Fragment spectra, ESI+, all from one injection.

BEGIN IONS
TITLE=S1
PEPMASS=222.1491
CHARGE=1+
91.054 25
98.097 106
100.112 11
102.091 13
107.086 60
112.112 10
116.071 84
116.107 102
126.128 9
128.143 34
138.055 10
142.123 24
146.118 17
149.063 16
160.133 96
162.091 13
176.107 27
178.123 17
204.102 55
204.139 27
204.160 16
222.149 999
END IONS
The ion is C13H20NO2+. Observed at 0.7 min.
Annotated peaks: 91.054 C7H7+ | 98.097 C6H12N+ | 100.112 C6H14N+ | 102.091 C5H12NO+ | 107.086 C8H11+ | 112.112 C7H14N+ | 116.071 C5H10NO2+ | 116.107 C6H14NO+ | 126.128 C8H16N+ loss of C5H4O2 | 138.055 C7H8NO2+ loss of C6H12 | 142.123 C8H16NO+ loss of C5H4O | 146.118 C7H16NO2+ loss of C6H4 | 162.091 C10H12NO+ loss of C3H8O | 176.107 C11H14NO+ loss of C2H6O | 178.123 C11H16NO+ loss of C2H4O | 204.139 C13H18NO+ loss of H2O | 222.149 precursor

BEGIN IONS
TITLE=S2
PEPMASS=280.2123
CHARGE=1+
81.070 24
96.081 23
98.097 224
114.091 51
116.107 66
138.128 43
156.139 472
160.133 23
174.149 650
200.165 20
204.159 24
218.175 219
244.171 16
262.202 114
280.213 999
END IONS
C13H30NO5+; most likely C13H29NO5 as [M+H]+. No structure assigned. Observed at 0.7 min.
Annotated peaks: 98.097 C6H12N+ | 114.091 C6H12NO+ | 116.107 C6H14NO+ | 138.128 C9H16N+ | 174.149 C9H20NO2+ | 218.175 C11H24NO3+ loss of C2H6O2 | 262.202 C13H28NO4+ loss of H2O | 280.213 precursor

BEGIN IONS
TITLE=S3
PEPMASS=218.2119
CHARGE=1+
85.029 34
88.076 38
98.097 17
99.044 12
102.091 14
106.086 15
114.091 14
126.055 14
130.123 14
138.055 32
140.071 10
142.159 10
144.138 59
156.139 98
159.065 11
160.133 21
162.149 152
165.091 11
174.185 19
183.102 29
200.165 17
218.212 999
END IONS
The ion is C12H28NO2+. Observed at 0.7 min.
Ranked candidates for C12H28NO2 [M]+: dibutyl-bis(2-hydroxyethyl)azanium, CCCC[N+](CCO)(CCO)CCCC 30% | other 70%
Annotated peaks: 88.076 C4H10NO+ | 98.097 C6H12N+ | 102.091 C5H12NO+ | 106.086 C4H12NO2+ | 114.091 C6H12NO+ | 130.123 C7H16NO+ loss of C5H12O | 142.159 C9H20N+ loss of C3H8O2 | 144.138 C8H18NO+ loss of C4H10O | 156.139 C9H18NO+ loss of C3H10O | 160.133 C8H18NO2+ loss of C4H10 | 162.149 C8H20NO2+ loss of C4H8 | 174.185 C10H24NO+ loss of C2H4O | 218.212 precursor

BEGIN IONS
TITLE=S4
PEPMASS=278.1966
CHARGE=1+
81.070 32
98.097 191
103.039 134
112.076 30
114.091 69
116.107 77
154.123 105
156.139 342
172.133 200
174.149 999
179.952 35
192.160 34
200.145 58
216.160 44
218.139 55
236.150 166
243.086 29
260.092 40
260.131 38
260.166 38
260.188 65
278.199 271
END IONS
The ion is C13H28NO5+. Likely class: Carboxylic acids and derivatives. Observed at 0.7 min.
Annotated peaks: 98.097 C6H12N+ | 103.039 C4H7O3+ | 114.091 C6H12NO+ | 116.107 C6H14NO+ | 156.139 C9H18NO+ | 172.133 C9H18NO2+ | 174.149 C9H20NO2+ | 216.160 C11H22NO3+ loss of C2H6O2 | 218.139 C10H20NO4+ loss of C3H8O | 236.150 C10H22NO5+ loss of C3H6 | 278.199 precursor

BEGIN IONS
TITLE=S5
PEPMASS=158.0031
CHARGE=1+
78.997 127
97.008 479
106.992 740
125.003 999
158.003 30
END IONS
Not annotated. Observed at 0.9 min.

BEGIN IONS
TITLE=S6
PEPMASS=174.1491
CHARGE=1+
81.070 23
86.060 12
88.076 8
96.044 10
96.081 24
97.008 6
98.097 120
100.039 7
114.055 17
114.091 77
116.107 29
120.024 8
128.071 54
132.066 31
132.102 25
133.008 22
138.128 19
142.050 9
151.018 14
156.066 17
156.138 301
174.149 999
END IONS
The ion is C9H20NO2+. Observed at 0.9 min.
Annotated peaks: 81.070 C6H9+ loss of C3H11NO2 | 86.060 C4H8NO+ loss of C5H12O | 96.081 C6H10N+ loss of C3H10O2 | 98.097 C6H12N+ loss of C3H8O2 | 114.091 C6H12NO+ loss of C3H8O | 116.107 C6H14NO+ loss of C3H6O | 132.102 C6H14NO2+ loss of C3H6 | 138.128 C9H16N+ loss of 2 H2O | 156.138 C9H18NO+ loss of H2O | 174.149 precursor

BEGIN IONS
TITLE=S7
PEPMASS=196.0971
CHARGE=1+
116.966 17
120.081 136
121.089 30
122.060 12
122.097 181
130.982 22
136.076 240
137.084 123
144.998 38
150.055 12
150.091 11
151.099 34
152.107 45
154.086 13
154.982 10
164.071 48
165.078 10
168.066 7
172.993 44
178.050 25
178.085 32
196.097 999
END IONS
The ion is C10H14NO3+. Observed at 0.9 min.
Annotated peaks: 120.081 C8H10N+ loss of C2H4O3 | 122.060 C7H8NO+ loss of C3H6O2 | 122.097 C8H12N+ loss of C2H2O3 | 136.076 C8H10NO+ loss of C2H4O2 | 137.084 C8H11NO+• | 150.055 C8H8NO2+ loss of C2H6O | 150.091 C9H12NO+ loss of CH2O2 | 151.099 C9H13NO+• | 152.107 C9H14NO+ loss of CO2 | 154.086 C8H12NO2+ loss of C2H2O | 164.071 C9H10NO2+ loss of CH4O | 178.085 C10H12NO2+ loss of H2O | 196.097 precursor

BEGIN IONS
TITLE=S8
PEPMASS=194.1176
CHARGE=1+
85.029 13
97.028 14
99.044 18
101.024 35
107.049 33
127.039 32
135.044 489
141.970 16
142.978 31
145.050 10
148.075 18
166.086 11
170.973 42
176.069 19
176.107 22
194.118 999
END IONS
The ion is C11H16NO2+. Observed at 0.9 min.
Annotated peaks: 107.049 C7H7O+ loss of C4H9NO | 135.044 C8H7O2+ loss of C3H9N | 176.107 C11H14NO+ loss of H2O | 194.118 precursor

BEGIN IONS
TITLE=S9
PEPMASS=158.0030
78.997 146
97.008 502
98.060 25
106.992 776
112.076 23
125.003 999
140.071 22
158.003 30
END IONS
Unknown. Observed at 1.0 min.

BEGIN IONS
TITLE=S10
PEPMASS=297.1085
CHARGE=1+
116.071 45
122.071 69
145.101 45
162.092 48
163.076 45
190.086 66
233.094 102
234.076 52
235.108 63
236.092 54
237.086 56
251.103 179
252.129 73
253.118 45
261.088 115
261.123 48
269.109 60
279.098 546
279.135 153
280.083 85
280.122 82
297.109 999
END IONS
The ion is C13H17N2O6+. Observed at 1.0 min.
Annotated peaks: 116.071 C5H10NO2+ | 145.101 C11H13+ | 162.092 C10H12NO+ | 163.076 C10H11O2+ | 190.086 C11H12NO2+ | 234.076 C12H12NO4+ loss of CH5NO2 | 235.108 C12H15N2O3+ loss of CH2O3 | 236.092 C12H14NO4+ loss of CH3NO2 | 237.086 C11H13N2O4+ loss of C2H4O2 | 251.103 C12H15N2O4+ loss of CH2O2 | 253.118 C12H17N2O4+ loss of CO2 | 261.088 C13H13N2O4+ loss of 2 H2O | 279.098 C13H15N2O5+ loss of H2O | 297.109 precursor

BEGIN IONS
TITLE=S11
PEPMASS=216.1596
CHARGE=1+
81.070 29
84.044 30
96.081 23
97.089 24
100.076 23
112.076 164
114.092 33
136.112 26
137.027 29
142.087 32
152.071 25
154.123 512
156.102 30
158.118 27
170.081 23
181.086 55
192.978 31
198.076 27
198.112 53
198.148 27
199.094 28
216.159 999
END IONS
The ion is C11H22NO3+. Observed at 1.0 min.
Annotated peaks: 81.070 C6H9+ | 84.044 C4H6NO+ | 96.081 C6H10N+ | 100.076 C5H10NO+ | 112.076 C6H10NO+ | 114.092 C6H12NO+ | 136.112 C9H14N+ loss of C2H8O3 | 142.087 C7H12NO2+ loss of C4H10O | 154.123 C9H16NO+ loss of C2H6O2 | 156.102 C8H14NO2+ loss of C3H8O | 158.118 C8H16NO2+ loss of C3H6O | 216.159 precursor

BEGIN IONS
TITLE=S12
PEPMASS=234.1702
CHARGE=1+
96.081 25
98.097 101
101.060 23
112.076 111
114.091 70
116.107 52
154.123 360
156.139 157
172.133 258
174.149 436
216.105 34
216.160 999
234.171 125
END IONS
C11H24NO4+; most likely C11H23NO4 as [M+H]+. No structure assigned. Observed at 1.0 min.
Annotated peaks: 98.097 C6H12N+ | 112.076 C6H10NO+ | 114.091 C6H12NO+ | 116.107 C6H14NO+ | 154.123 C9H16NO+ loss of C2H8O3 | 156.139 C9H18NO+ loss of C2H6O3 | 172.133 C9H18NO2+ loss of C2H6O2 | 174.149 C9H20NO2+ loss of C2H4O2 | 216.160 C11H22NO3+ loss of H2O | 234.171 precursor

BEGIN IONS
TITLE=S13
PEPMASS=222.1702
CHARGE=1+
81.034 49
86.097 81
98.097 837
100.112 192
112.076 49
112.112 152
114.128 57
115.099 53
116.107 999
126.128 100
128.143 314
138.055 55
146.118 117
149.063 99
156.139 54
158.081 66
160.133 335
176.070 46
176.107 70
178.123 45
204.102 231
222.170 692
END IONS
C10H24NO4+; most likely C10H23NO4 as [M+H]+. No structure assigned. Observed at 1.0 min.
Ranked candidates for C10H23NO4 [M+H]+: 2-[2-[ethyl-[2-(2-hydroxyethoxy)ethyl]amino]ethoxy]ethanol, CCN(CCOCCO)CCOCCO 10% | CC(O)CN(CCOCCO)CC(C)O (in silico) 7% | other 83%
Annotated peaks: 81.034 C5H5O+ | 86.097 C5H12N+ | 98.097 C6H12N+ | 100.112 C6H14N+ | 112.076 C6H10NO+ | 112.112 C7H14N+ | 114.128 C7H16N+ | 116.107 C6H14NO+ | 126.128 C8H16N+ loss of C2H8O4 | 128.143 C8H18N+ loss of C2H6O4 | 146.118 C7H16NO2+ loss of C3H8O2 | 156.139 C9H18NO+ loss of CH6O3 | 160.133 C8H18NO2+ loss of C2H6O2 | 222.170 precursor

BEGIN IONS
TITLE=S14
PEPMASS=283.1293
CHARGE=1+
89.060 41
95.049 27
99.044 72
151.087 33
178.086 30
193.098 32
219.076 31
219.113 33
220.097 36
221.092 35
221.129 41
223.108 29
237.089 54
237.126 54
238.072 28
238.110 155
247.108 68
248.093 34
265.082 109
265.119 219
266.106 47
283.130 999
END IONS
The ion is C13H19N2O5+. Observed at 1.0 min.
Annotated peaks: 89.060 C4H9O2+ | 95.049 C6H7O+ | 99.044 C5H7O2+ | 151.087 C8H11N2O+ | 178.086 C10H12NO2+ | 193.098 C10H13N2O2+ loss of C3H6O3 | 219.076 C11H11N2O3+ loss of C2H8O2 | 219.113 C12H15N2O2+ loss of CH2O2 + H2O | 220.097 C12H14NO3+ loss of CH5NO2 | 221.092 C11H13N2O3+ loss of C2H6O2 | 221.129 C12H17N2O2+ loss of CH2O3 | 223.108 C11H15N2O3+ loss of C2H4O2 | 238.072 C11H12NO5+ loss of C2H7N | 247.108 C13H15N2O3+ loss of 2 H2O | 248.093 C13H14NO4+ loss of H2O + NH3 | 265.119 C13H17N2O4+ loss of H2O | 283.130 precursor

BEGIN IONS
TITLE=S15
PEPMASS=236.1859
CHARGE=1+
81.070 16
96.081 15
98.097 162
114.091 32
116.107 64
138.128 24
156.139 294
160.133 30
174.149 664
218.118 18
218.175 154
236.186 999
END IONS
C11H26NO4+; most likely C11H25NO4 as [M+H]+. No structure assigned. Observed at 1.0 min.
Ranked candidates for C11H25NO4 [M+H]+: CC(O)CN(CC(C)O)CC(C)OCCO 38% | other 62%
Annotated peaks: 98.097 C6H12N+ | 114.091 C6H12NO+ | 116.107 C6H14NO+ | 156.139 C9H18NO+ loss of C2H8O3 | 160.133 C8H18NO2+ loss of C3H8O2 | 174.149 C9H20NO2+ loss of C2H6O2 | 218.175 C11H24NO3+ loss of H2O | 236.186 precursor

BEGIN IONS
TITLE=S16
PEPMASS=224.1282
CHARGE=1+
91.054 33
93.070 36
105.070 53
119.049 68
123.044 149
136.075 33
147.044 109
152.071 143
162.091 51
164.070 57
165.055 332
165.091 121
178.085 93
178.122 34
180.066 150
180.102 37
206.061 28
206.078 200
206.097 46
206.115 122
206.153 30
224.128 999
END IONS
The ion is C12H18NO3+. Observed at 1.1 min.
Annotated peaks: 91.054 C7H7+ | 93.070 C7H9+ | 105.070 C8H9+ | 119.049 C8H7O+ | 123.044 C7H7O2+ | 136.075 C8H10NO+ loss of C4H8O2 | 147.044 C9H7O2+ loss of C3H11NO | 152.071 C8H10NO2+ loss of C4H8O | 162.091 C10H12NO+ loss of C2H6O2 | 164.070 C9H10NO2+ loss of C3H8O | 165.055 C9H9O3+ loss of C3H9N | 165.091 C10H13O2+ loss of C2H5NO | 178.085 C10H12NO2+ loss of C2H6O | 178.122 C11H16NO+ loss of CH2O2 | 180.066 C9H10NO3+ loss of C3H8 | 180.102 C10H14NO2+ loss of C2H4O | 224.128 precursor

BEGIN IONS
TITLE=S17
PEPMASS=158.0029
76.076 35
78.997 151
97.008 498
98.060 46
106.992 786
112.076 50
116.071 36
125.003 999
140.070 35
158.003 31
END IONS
Unknown. Observed at 1.1 min.

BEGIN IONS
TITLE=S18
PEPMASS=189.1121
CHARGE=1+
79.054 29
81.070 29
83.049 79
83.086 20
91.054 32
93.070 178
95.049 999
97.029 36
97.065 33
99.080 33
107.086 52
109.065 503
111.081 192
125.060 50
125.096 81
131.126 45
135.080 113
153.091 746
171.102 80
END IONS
The ion is C9H17O4+. Observed at 1.2 min.
Annotated peaks: 83.049 C5H7O+ | 93.070 C7H9+ loss of C2H8O4 | 95.049 C6H7O+ loss of C3H10O3 | 107.086 C8H11+ loss of CH6O4 | 109.065 C7H9O+ loss of C2H8O3 | 111.081 C7H11O+ loss of C2H6O3 | 125.060 C7H9O2+ loss of C2H8O2 | 125.096 C8H13O+ loss of CH2O2 + H2O | 135.080 C9H11O+ loss of 3 H2O | 153.091 C9H13O2+ loss of 2 H2O | 171.102 C9H15O3+ loss of H2O

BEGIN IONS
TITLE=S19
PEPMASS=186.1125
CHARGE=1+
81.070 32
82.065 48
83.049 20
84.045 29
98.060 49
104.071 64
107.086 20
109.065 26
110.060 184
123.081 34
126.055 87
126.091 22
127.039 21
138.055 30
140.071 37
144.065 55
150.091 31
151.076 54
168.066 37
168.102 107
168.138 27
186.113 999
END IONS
The ion is C9H16NO3+. Observed at 1.3 min.
Annotated peaks: 81.070 C6H9+ | 82.065 C5H8N+ | 83.049 C5H7O+ | 84.045 C4H6NO+ | 98.060 C5H8NO+ loss of C4H8O2 | 104.071 C4H10NO2+ loss of C5H6O | 107.086 C8H11+ loss of CH5NO3 | 109.065 C7H9O+ loss of C2H7NO2 | 110.060 C6H8NO+ loss of C3H8O2 | 123.081 C8H11O+ loss of CH5NO2 | 126.055 C6H8NO2+ loss of C3H8O | 126.091 C7H12NO+ loss of C2H4O2 | 127.039 C6H7O3+ loss of C3H9N | 138.055 C7H8NO2+ loss of C2H8O | 140.071 C7H10NO2+ loss of C2H6O | 144.065 C6H10NO3+ loss of C3H6 | 150.091 C9H12NO+ loss of 2 H2O | 151.076 C9H11O2+ loss of H2O + NH3 | 168.102 C9H14NO2+ loss of H2O | 186.113 precursor

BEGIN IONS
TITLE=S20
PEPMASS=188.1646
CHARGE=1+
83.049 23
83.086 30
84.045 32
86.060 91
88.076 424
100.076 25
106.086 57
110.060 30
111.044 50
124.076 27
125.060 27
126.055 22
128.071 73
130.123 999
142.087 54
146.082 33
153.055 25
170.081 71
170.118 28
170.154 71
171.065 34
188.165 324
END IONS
C10H22NO2+; most likely C10H21NO2 as [M+H]+. No structure assigned. Observed at 1.3 min.
Annotated peaks: 86.060 C4H8NO+ | 88.076 C4H10NO+ | 106.086 C4H12NO2+ loss of C6H10 | 130.123 C7H16NO+ loss of C3H6O | 170.154 C10H20NO+ loss of H2O | 188.165 precursor

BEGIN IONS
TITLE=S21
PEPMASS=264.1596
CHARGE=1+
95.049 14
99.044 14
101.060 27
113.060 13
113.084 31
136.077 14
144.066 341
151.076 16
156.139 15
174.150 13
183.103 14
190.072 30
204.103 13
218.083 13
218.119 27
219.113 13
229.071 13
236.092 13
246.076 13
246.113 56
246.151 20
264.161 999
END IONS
The ion is C15H22NO3+. Observed at 1.4 min.
Annotated peaks: 95.049 C6H7O+ | 99.044 C5H7O2+ | 101.060 C5H9O2+ | 136.077 C8H10NO+ | 144.066 C6H10NO3+ | 151.076 C9H11O2+ | 156.139 C9H18NO+ | 264.161 precursor

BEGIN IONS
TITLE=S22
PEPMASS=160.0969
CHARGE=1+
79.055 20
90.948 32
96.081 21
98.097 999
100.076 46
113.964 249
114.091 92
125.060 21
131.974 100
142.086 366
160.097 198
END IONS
C7H14NO3+; most likely C7H13NO3 as [M+H]+. No structure assigned. Observed at 1.4 min.
Ranked candidates for C7H13NO3 [M+H]+: 7-amino-3-oxoheptanoic acid, NCCCCC(=O)CC(=O)O 10% | other 90%
Annotated peaks: 98.097 C6H12N+ loss of CH2O3 | 100.076 C5H10NO+ loss of C2H4O2 | 114.091 C6H12NO+ loss of CH2O2 | 142.086 C7H12NO2+ loss of H2O | 160.097 precursor

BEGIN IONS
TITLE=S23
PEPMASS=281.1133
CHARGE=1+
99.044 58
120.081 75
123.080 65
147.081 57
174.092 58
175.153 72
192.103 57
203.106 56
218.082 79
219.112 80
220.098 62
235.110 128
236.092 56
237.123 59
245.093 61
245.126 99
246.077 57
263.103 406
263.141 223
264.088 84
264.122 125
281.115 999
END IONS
The ion is C13H17N2O5+. Observed at 1.5 min.
Annotated peaks: 99.044 C5H7O2+ | 120.081 C8H10N+ | 123.080 C8H11O+ | 147.081 C10H11O+ | 174.092 C11H12NO+ | 192.103 C11H14NO2+ loss of C2H3NO3 | 218.082 C12H12NO3+ loss of CH5NO2 | 219.112 C12H15N2O2+ loss of CH2O3 | 220.098 C12H14NO3+ loss of CH3NO2 | 236.092 C12H14NO4+ loss of CH3NO | 237.123 C12H17N2O3+ loss of CO2 | 246.077 C13H12NO4+ loss of H2O + NH3 | 263.103 C13H15N2O4+ loss of H2O | 281.115 precursor

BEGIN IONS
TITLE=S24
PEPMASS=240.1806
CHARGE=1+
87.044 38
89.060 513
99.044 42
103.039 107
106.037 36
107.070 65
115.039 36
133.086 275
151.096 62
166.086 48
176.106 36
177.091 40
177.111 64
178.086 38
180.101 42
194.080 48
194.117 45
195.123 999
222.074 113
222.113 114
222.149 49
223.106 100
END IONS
C10H26NO5+; most likely C10H22O5 as [M+NH4]+. No structure assigned. Likely class: Organooxygen compounds. Observed at 1.5 min.
Ranked candidates for C10H22O5 [M+NH4]+: 3,6,9,12-Tetraoxatetradecan-1-ol, CCOCCOCCOCCOCCO 43% | other 57%
Annotated peaks: 89.060 C4H9O2+ | 99.044 C5H7O2+ | 103.039 C4H7O3+ | 107.070 C4H11O3+ | 151.096 C6H15O4+ loss of C4H11NO | 195.123 C8H19O5+ loss of C2H7N

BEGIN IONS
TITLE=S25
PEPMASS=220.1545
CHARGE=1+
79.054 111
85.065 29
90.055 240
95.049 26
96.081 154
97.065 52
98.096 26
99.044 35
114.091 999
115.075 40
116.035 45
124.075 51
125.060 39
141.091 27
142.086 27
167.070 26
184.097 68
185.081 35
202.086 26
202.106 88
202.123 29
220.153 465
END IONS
C10H22NO4+; most likely C10H21NO4 as [M+H]+. No structure assigned. Observed at 1.6 min.
Ranked candidates for C10H21NO4 [M+H]+: NCCCCCC(=O)OCCOCCO (in silico) 16% | other 84%
Annotated peaks: 79.054 C6H7+ | 90.055 C3H8NO2+ | 96.081 C6H10N+ | 97.065 C6H9O+ | 114.091 C6H12NO+ | 115.075 C6H11O2+ | 116.035 C4H6NO3+ | 124.075 C7H10NO+ loss of C3H12O3 | 220.153 precursor

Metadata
Source given for the study: environmental samples
Instrument: Q Exactive
Study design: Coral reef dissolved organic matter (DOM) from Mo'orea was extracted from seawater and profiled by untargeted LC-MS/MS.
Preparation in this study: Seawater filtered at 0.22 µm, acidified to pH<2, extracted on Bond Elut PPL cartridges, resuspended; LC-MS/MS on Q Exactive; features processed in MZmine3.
Setting: coral reef, Mo'orea
Material: seawater DOM (PPL extract)
Method: Q Exactive LC-MS/MS, PPL extract
Title: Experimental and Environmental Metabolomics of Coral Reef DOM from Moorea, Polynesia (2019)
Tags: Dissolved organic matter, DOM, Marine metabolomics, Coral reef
